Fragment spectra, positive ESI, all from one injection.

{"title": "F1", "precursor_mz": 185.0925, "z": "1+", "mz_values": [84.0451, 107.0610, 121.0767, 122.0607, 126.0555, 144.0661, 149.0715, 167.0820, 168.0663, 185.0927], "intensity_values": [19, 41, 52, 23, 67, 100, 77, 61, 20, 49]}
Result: The ion is C8H13N2O3+. Observed at 15.8 min.
Peak formulas, by exact mass: 185.0927: precursor | 168.0663: C8H10NO3+ loss of NH3 | 167.0820: C8H11N2O2+ loss of H2O | 149.0715: C8H9N2O+ loss of 2 H2O | 144.0661: C6H10NO3+ loss of C2H3N | 126.0555: C6H8NO2+ loss of C2H5NO | 122.0607: C7H8NO+ loss of CH5NO2 | 121.0767: C7H9N2+ loss of CH2O2 + H2O | 107.0610: C6H7N2+ loss of C2H6O3 | 84.0451: C4H6NO+ loss of C4H7NO2

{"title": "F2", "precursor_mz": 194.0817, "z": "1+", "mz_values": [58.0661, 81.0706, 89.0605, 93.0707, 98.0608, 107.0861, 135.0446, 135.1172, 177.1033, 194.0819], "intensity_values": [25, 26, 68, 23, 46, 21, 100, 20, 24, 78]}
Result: The ion is C10H12NO3+. Observed at 15.8 min.
Peak formulas, by exact mass: 194.0819: precursor | 135.0446: C8H7O2+ loss of C2H5NO | 107.0861: C8H11+ loss of C2HNO3 | 98.0608: C5H8NO+ loss of C5H4O2 | 93.0707: C7H9+ loss of C3H3NO3 | 89.0605: C4H9O2+ loss of C6H3NO | 81.0706: C6H9+ loss of C4H3NO3 | 58.0661: C3H8N+ loss of C7H4O3

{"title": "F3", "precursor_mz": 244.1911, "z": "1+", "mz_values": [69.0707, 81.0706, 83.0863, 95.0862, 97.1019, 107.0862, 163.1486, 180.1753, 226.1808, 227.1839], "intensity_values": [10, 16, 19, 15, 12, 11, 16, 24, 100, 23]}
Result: The ion is C13H26NO3+. Likely class: Fatty Acyls. Observed at 15.7 min.
Peak formulas, by exact mass: 226.1808: C13H24NO2+ loss of H2O | 180.1753: C12H22N+ loss of CH2O2 + H2O | 163.1486: C12H19+ loss of CH7NO3 | 107.0862: C8H11+ loss of C5H15NO3 | 97.1019: C7H13+ loss of C6H13NO3 | 95.0862: C7H11+ loss of C6H15NO3 | 83.0863: C6H11+ loss of C7H15NO3 | 81.0706: C6H9+ loss of C7H17NO3 | 69.0707: C5H9+ loss of C8H17NO3

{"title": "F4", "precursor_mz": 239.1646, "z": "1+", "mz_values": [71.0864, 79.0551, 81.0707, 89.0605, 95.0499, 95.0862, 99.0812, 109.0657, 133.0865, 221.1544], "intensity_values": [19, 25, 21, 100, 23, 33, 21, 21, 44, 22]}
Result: The ion is C14H23O3+. Observed at 15.8 min.
Peak formulas, by exact mass: 221.1544: C14H21O2+ loss of H2O | 109.0657: C7H9O+ loss of C7H14O2 | 99.0812: C6H11O+ loss of C8H12O2 | 95.0862: C7H11+ loss of C7H12O3 | 95.0499: C6H7O+ loss of C8H16O2 | 81.0707: C6H9+ loss of C8H14O3 | 79.0551: C6H7+ loss of C8H16O3 | 71.0864: C5H11+ loss of C9H12O3

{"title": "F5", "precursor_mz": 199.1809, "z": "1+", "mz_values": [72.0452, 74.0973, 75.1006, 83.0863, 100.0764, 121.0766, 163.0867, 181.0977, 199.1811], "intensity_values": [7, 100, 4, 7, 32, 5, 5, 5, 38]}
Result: Ion C11H23N2O+, likely [M+H]+ of C11H22N2O; structure open. Likely class: Organic carbonic acids and derivatives. Observed at 15.9 min.
Peak formulas, by exact mass: 199.1811: precursor | 100.0764: C5H10NO+ loss of C6H13N | 83.0863: C6H11+ loss of C5H12N2O | 74.0973: C4H12N+ loss of C7H11NO | 72.0452: C3H6NO+ loss of C8H17N
Possible structures for C11H22N2O [M+H]+ (probability): 3-cyclohexyl-1,1-diethylurea, CCN(CC)C(=O)NC1CCCCC1: 0.17 | 3-(cyclopentylmethyl)-1,1-diethylurea, CCN(CC)C(=O)NCC1CCCC1: 0.05 | none of these: 0.78

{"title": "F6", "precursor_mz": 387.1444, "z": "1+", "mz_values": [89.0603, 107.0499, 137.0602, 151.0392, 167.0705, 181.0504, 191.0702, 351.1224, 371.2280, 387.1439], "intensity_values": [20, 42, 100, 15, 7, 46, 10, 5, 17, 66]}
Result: The ion is C21H23O7+. Observed at 15.8 min.
Peak formulas, by exact mass: 387.1439: precursor | 181.0504: C9H9O4+ | 167.0705: C9H11O3+ | 151.0392: C8H7O3+ | 137.0602: C8H9O2+ | 107.0499: C7H7O+ | 89.0603: C4H9O2+

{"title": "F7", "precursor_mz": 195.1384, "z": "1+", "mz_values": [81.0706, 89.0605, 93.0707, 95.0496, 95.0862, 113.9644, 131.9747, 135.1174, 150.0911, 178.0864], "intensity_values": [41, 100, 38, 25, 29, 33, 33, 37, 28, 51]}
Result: The ion is C12H19O2+. Observed at 15.8 min.
Peak formulas, by exact mass: 135.1174: C10H15+ loss of C2H4O2 | 95.0862: C7H11+ loss of C5H8O2 | 95.0496: C6H7O+ loss of C6H12O | 93.0707: C7H9+ loss of C5H10O2 | 81.0706: C6H9+ loss of C6H10O2

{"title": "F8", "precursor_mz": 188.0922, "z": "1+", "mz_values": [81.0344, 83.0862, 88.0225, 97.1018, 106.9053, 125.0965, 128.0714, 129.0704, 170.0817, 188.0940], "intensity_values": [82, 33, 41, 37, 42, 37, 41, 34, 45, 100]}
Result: The ion is C8H14NO4+. Observed at 15.8 min.
Peak formulas, by exact mass: 188.0940: precursor | 170.0817: C8H12NO3+ loss of H2O | 128.0714: C6H10NO2+ loss of C2H4O2 | 97.1018: C7H13+ loss of CHNO4 | 83.0862: C6H11+ loss of C2H3NO4 | 81.0344: C5H5O+ loss of C3H9NO3

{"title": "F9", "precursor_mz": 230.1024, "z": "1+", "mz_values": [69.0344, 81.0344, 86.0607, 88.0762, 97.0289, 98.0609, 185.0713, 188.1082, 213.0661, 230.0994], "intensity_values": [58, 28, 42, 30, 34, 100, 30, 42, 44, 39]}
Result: The ion is C10H16NO5+. Observed at 15.7 min.
Peak formulas, by exact mass: 98.0609: C5H8NO+ loss of C5H8O4 | 97.0289: C5H5O2+ loss of C5H11NO3 | 88.0762: C4H10NO+ loss of C6H6O4 | 86.0607: C4H8NO+ loss of C6H8O4 | 81.0344: C5H5O+ loss of C5H11NO4 | 69.0344: C4H5O+ loss of C6H11NO4

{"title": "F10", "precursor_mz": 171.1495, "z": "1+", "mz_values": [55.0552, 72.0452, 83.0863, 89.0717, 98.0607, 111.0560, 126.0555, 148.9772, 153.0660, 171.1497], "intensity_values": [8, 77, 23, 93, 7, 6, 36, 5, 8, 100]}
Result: Ion C9H19N2O+, likely [M+H]+ of C9H18N2O; structure open. Observed at 15.8 min.
Peak formulas, by exact mass: 171.1497: precursor | 98.0607: C5H8NO+ loss of C4H11N | 89.0717: C3H9N2O+ loss of C6H10 | 83.0863: C6H11+ loss of C3H8N2O | 72.0452: C3H6NO+ loss of C6H13N | 55.0552: C4H7+ loss of C5H12N2O
Possible structures for C9H18N2O [M+H]+ (probability): 3-Cyclohexyl-1,1-dimethylurea, CN(C)C(=O)NC1CCCCC1: 0.20 | none of these: 0.80

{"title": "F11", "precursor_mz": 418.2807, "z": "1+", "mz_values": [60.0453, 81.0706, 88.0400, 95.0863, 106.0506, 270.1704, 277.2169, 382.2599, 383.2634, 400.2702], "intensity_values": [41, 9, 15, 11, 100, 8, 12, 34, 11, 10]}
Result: Ion C21H40NO7+, likely [M+H]+ of C21H39NO7; structure open. Likely class: Carboxylic acids and derivatives. Observed at 15.9 min.
Peak formulas, by exact mass: 382.2599: C21H36NO5+ loss of 2 H2O | 277.2169: C18H29O2+ loss of C3H11NO5 | 106.0506: C3H8NO3+ | 95.0863: C7H11+ | 88.0400: C3H6NO2+ | 81.0706: C6H9+ | 60.0453: C2H6NO+

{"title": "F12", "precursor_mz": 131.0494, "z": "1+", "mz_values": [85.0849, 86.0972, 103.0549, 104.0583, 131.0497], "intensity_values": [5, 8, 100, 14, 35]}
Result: The ion is C9H7O+. Possibly formed in the source. Observed at 15.7 min.
Peak formulas, by exact mass: 131.0497: precursor | 103.0549: C8H7+ loss of CO

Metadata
Sample origin: Cyrtopodium glutiniferum
Instrument: Q Exactive Plus
Preparation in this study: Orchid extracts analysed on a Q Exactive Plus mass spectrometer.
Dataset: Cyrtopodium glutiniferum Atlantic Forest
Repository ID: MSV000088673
